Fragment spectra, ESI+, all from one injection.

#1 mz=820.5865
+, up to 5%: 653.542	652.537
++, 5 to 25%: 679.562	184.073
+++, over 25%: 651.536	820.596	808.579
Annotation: Composition C47H83NO8P+; not identified further. Likely class: Glycerophospholipids. It comes off at 6.8 min.
Annotated peaks: 184.073 = C5H15NO4P+

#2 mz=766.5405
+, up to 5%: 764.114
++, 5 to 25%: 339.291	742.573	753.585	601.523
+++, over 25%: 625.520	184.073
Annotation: Composition C43H77NO8P+; not identified further. Likely class: Glycerophospholipids. It comes off at 6.5 min.
Annotated peaks: 184.073 = C5H15NO4P+; 339.291 = C21H39O3+; 625.520 = C41H69O4+ (C2H8NO4P lost)

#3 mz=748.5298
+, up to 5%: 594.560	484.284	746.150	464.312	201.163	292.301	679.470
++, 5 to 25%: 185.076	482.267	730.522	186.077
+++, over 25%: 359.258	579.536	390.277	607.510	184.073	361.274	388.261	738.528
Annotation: Composition C43H75NO7P+; not identified further. Likely class: Glycerophospholipids. It comes off at 6.3 min.
Annotated peaks: 184.073 = C5H15NO4P+; 359.258 = C23H35O3+; 361.274 = C23H37O3+; 482.267 = C25H41NO6P+; 579.536 = C37H71O4+ (C6H4NO3P lost); 594.560 = C41H72NO+ (C2H3O6P lost); 607.510 = C41H67O3+ (C2H8NO4P lost)

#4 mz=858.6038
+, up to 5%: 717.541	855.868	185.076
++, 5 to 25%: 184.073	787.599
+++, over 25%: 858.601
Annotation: [M+H]+ of PC 42:8, C50H84NO8P (rule-based lipid annotation). It comes off at 6.3 min.
Annotated peaks: 184.073 = C5H15NO4P+; 787.599 = C48H84O6P+ (C2HNO2 lost); 858.601 = precursor

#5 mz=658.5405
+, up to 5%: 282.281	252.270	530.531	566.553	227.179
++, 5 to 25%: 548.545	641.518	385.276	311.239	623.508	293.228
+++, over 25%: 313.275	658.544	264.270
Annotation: Composition C41H72NO5+; not identified further. Likely class: Glycerolipids. It comes off at 7.3 min.
Annotated peaks: 264.270 = C18H34N+; 293.228 = C22H29+; 311.239 = C22H31O+; 313.275 = C19H37O3+; 641.518 = C41H69O5+ (NH3 lost); 658.544 = precursor

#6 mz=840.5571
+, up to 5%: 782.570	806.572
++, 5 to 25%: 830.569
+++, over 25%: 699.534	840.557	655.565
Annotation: Fragments are those of a phosphatidylethanolamine. Mass fits PE 44:10, C49H78NO8P, as [M+H]+. It comes off at 6.3 min.
Annotated peaks: 655.565 = C43H75O4+ (C6H4NO4P lost); 699.534 = C47H71O4+ (C2H8NO4P lost); 840.557 = precursor

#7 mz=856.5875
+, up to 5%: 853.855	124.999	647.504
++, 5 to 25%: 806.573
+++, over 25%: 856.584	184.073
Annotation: phosphatidylcholine; PC 42:9; C50H82NO8P; [M+H]+. It comes off at 5.9 min.
Annotated peaks: 184.073 = C5H15NO4P+; 806.573 = C46H81NO8P+ (C4H2 lost); 856.584 = precursor

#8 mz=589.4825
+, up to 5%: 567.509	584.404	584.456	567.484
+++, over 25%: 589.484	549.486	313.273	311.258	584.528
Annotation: Best ion formula, uncertain: C35H66NaO5+. It comes off at 7.5 min.
Annotated peaks: 311.258 = C19H35O3+; 313.273 = C19H37O3+; 589.484 = precursor

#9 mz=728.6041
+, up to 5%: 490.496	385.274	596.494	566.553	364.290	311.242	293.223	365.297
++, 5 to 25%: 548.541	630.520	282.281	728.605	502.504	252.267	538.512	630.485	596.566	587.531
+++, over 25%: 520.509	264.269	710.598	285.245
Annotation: Fragments are those of a hexosylceramide. Mass fits HexCer 18:1;O2/18:0, C42H81NO8, as [M+H]+. Double-bond positions are not determined. It comes off at 6.8 min.
Annotated peaks: 252.267 = C17H34N+; 264.269 = C18H34N+; 282.281 = C18H36NO+; 285.245 = C20H31N+•; 385.274 = C25H37O3+; 490.496 = C33H64NO+; 520.509 = C34H66NO2+; 548.541 = C36H70NO2+ (C6H12O6 lost); 630.520 = C40H70O5+•; 728.605 = precursor

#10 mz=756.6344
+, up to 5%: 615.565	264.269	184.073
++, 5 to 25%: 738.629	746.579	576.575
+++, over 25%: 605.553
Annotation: Likely formula C44H85NO8 ([M+H]+, ion C44H86NO8+). Likely class: Sphingolipids. It comes off at 7.3 min.
Annotated peaks: 576.575 = C38H74NO2+ (C6H12O6 lost)

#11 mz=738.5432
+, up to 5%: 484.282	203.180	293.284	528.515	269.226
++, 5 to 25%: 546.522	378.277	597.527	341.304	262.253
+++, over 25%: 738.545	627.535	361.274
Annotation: Best ion formula, uncertain: C42H77NO7P+. It comes off at 7.0 min.
Annotated peaks: 262.253 = C18H32N+; 341.304 = C21H41O3+; 361.274 = C23H37O3+; 484.282 = C25H43NO6P+; 546.522 = C36H68NO2+ (C6H9O5P lost); 597.527 = C40H69O3+ (C2H8NO4P lost); 627.535 = C41H71O4+ (CH6NO3P lost); 738.545 = precursor

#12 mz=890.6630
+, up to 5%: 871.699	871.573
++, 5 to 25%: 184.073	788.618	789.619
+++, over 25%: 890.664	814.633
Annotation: [M+H]+ of PC 44:6, C52H92NO8P (rule-based lipid annotation). It comes off at 7.3 min.
Annotated peaks: 184.073 = C5H15NO4P+; 814.633 = C46H89NO8P+ (C6H4 lost); 890.664 = precursor

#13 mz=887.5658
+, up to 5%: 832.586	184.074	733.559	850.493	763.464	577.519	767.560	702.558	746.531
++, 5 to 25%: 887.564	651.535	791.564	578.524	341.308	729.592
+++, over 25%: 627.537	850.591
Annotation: Likely formula C47H83O13P ([M+H]+, ion C47H84O13P+). Likely class: Glycerophospholipids. It comes off at 5.9 min.
Annotated peaks: 627.537 = C41H71O4+; 733.559 = C44H77O8+ (C3H7O5P lost); 791.564 = C46H79O10+ (CH5O3P lost); 887.564 = precursor

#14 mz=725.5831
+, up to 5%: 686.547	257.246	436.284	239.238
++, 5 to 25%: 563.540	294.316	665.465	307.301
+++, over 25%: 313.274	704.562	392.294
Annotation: Composition C45H77N2O5+; not identified further. This ion alone may not settle the call. It comes off at 7.5 min.
Annotated peaks: 294.316 = C20H40N+; 307.301 = C21H39O+; 313.274 = C19H37O3+; 392.294 = C27H38NO+; 563.540 = C37H71O3+ (C8H6N2O2 lost)

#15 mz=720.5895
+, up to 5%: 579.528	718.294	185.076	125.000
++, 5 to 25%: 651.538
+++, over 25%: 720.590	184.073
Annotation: Level 3: PC O-32:0 | C40H82NO7P | [M+H]+. It comes off at 6.9 min.
Annotated peaks: 184.073 = C5H15NO4P+; 651.538 = C39H74NO4P+•; 720.590 = precursor

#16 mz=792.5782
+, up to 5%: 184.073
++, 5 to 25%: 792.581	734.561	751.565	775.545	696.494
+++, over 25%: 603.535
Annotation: Fragments are those of a phosphatidylglycerol (or its isomer BMP). Mass fits PG 36:2, C42H79O10P, as [M+NH4]+. Sum composition; the individual chains are not resolved. It comes off at 6.0 min.
Annotated peaks: 603.535 = C39H71O4+ (C3H12NO6P lost); 696.494 = C39H71NO7P+ (C3H12O3 lost); 775.545 = C42H80O10P+ (NH3 lost); 792.581 = precursor

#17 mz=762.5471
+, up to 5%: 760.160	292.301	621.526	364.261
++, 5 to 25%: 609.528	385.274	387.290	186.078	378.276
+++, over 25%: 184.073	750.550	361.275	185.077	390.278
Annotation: Lipid: PC O-36:7 (C44H76NO7P, [M+H]+). It comes off at 6.7 min.
Annotated peaks: 184.073 = C5H15NO4P+; 292.301 = C20H38N+; 361.275 = C23H37O3+; 378.276 = C19H41NO4P+; 387.290 = C25H39O3+; 609.528 = C41H69O3+ (C3H8NO4P lost)

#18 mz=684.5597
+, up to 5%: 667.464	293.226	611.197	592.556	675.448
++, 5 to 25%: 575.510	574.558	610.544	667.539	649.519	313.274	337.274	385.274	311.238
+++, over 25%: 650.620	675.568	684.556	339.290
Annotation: Level 3: DG 18:1_22:6 | C43H70O5 | [M+NH4]+. It comes off at 7.5 min.
Annotated peaks: 311.238 = C22H31O+; 313.274 = C19H37O3+; 337.274 = C21H37O3+; 339.290 = C21H39O3+; 385.274 = C25H37O3+; 575.510 = C40H65NO+•; 649.519 = C43H69O4+ (H2O + NH3 lost); 684.556 = precursor

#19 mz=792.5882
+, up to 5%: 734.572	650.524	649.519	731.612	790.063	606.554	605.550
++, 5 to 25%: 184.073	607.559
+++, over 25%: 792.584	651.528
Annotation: ether phosphatidylcholine; PC O-38:6; C46H82NO7P; [M+H]+. It comes off at 6.4 min.
Annotated peaks: 184.073 = C5H15NO4P+; 792.584 = precursor

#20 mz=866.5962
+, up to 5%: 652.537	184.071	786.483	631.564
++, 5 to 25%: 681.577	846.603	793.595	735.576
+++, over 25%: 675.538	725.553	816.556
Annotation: No annotation. It comes off at 6.5 min.

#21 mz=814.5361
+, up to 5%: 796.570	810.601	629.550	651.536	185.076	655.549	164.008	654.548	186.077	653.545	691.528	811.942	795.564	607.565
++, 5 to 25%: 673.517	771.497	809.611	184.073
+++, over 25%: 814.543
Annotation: Precursor ion composition C47H77NO8P+; no structure assigned. It comes off at 6.8 min.
Annotated peaks: 184.073 = C5H15NO4P+; 629.550 = C41H73O4+ (C6H4NO4P lost); 651.536 = C43H71O4+ (C4H6NO4P lost); 654.548 = C42H72NO4+ (C5H5O4P lost); 691.528 = C45H71O5+ (C2H6NO3P lost); 771.497 = C45H72O8P+ (C2H5N lost); 814.543 = precursor

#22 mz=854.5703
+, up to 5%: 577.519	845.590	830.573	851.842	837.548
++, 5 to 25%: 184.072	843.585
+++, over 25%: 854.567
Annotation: Level 3: PC 42:10 | C50H80NO8P | [M+H]+. It comes off at 5.7 min.
Annotated peaks: 184.072 = C5H15NO4P+; 577.519 = C37H69O4+; 854.567 = precursor

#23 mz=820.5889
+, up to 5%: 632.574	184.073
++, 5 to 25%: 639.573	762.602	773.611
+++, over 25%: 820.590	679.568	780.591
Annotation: PE 42:6, C47H82NO8P, [M+H]+; phosphatidylethanolamine by its class-specific fragments. It comes off at 7.4 min.
Annotated peaks: 639.573 = C43H75O3+ (C4H8NO5P lost); 679.568 = C45H75O4+ (C2H8NO4P lost); 820.590 = precursor

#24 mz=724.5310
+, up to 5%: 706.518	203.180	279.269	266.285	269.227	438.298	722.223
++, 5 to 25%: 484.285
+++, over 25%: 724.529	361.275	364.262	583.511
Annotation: Composition C41H75NO7P+; not identified further. Likely class: Glycerophospholipids. It comes off at 6.6 min.
Annotated peaks: 203.180 = C15H23+; 266.285 = C18H36N+; 269.227 = C20H29+; 279.269 = C19H35O+; 361.275 = C23H37O3+; 484.285 = C25H43NO6P+; 583.511 = C39H67O3+ (C2H8NO4P lost); 706.518 = C41H73NO6P+ (H2O lost); 724.529 = precursor

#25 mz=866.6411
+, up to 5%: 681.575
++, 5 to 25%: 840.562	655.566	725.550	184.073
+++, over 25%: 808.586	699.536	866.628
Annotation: Not annotated. It comes off at 6.3 min.

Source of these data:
Organism or sample type: Mus musculus
Sex: female
Method: QTOF positive mode
Material: retinal tissue
Time: 1 year old
Study: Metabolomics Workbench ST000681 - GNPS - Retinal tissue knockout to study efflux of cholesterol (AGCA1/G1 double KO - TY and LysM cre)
